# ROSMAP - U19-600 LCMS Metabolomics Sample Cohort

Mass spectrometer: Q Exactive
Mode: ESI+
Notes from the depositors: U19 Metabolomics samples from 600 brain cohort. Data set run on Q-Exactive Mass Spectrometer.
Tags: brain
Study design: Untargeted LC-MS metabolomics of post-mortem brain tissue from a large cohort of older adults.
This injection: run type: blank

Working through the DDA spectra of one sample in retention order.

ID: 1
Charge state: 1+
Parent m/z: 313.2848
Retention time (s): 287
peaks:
(296.258,14),
(279.232,20),
(269.230,22),
(268.227,100) "C16H30NO2+ loss of C2H7N",
(252.204,19),
(251.201,77),
(233.190,17),
(205.195,11) "C15H25+",
(170.118,11) "C9H16NO2+",
(158.117,13) "C8H16NO2+",
(149.060,12),
(137.132,9) "C10H17+",
(135.117,15) "C10H15+",
(125.096,29) "C8H13O+",
(123.117,17) "C9H15+",
(121.101,22) "C9H13+",
(109.102,34) "C8H13+",
(107.086,13) "C8H11+",
(97.102,12) "C7H13+",
(95.086,25) "C7H11+",
(93.070,12) "C7H9+",
(83.086,12) "C6H11+",
(81.070,24) "C6H9+",
(79.055,11) "C6H7+",
(71.086,9) "C5H11+",
(69.071,13) "C5H9+",
(67.055,14) "C5H7+",
(57.071,20) "C4H9+"
Assignment: Ion formula C18H37N2O2+; adduct and structure open. This ion alone may not settle the call.

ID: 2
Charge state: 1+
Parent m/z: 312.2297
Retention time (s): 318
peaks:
(295.227,5),
(277.217,4),
(248.901,9),
(230.891,6),
(211.110,8) "C10H20KO2+",
(155.047,12) "C6H12KO2+",
(109.102,5) "C8H13+",
(107.967,7),
(98.985,100) "C2H4KO2+",
(90.977,10),
(81.071,4) "C6H9+",
(57.071,4) "C4H9+"
Assignment: Ion formula C16H35KNO2+; adduct and structure open. This ion alone may not settle the call.

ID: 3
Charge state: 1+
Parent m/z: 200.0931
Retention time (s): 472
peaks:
(200.093,30) "precursor",
(179.093,18),
(178.959,8),
(175.098,9),
(170.177,7),
(161.082,100) "C8H9N4+ loss of C2HN",
(160.075,46) "C8H8N4+•",
(159.067,43) "C8H7N4+ loss of C2H3N",
(136.087,7),
(136.051,36),
(133.063,10),
(132.056,10) "C7H6N3+ loss of C3H4N2",
(128.143,75),
(121.063,6),
(120.056,27) "C6H6N3+ loss of C4H4N2",
(118.040,26) "C6H4N3+ loss of C4H6N2",
(114.956,8),
(109.040,14),
(105.045,7) "C6H5N2+ loss of C4H5N3",
(79.030,8) "C4H3N2+",
(71.916,5),
(66.035,26) "C4H4N+",
(58.915,4)
Assignment: Ion formula C10H10N5+; adduct and structure open. This ion alone may not settle the call.

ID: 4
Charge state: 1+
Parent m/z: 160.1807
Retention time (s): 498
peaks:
(160.181,45) "precursor",
(144.138,4),
(143.154,26) "C8H19N2+ loss of NH3",
(131.974,6),
(119.957,14),
(118.960,4),
(117.980,7),
(116.972,12),
(116.107,5),
(115.964,4),
(115.123,23) "C6H15N2+ loss of C2H7N",
(114.957,10),
(113.964,9),
(100.113,27) "C6H14N+ loss of C2H8N2",
(99.100,6),
(98.097,7),
(91.889,5),
(73.085,11),
(72.081,100) "C4H10N+ loss of C4H12N2"
Assignment: Ion formula C8H22N3+; adduct and structure open.
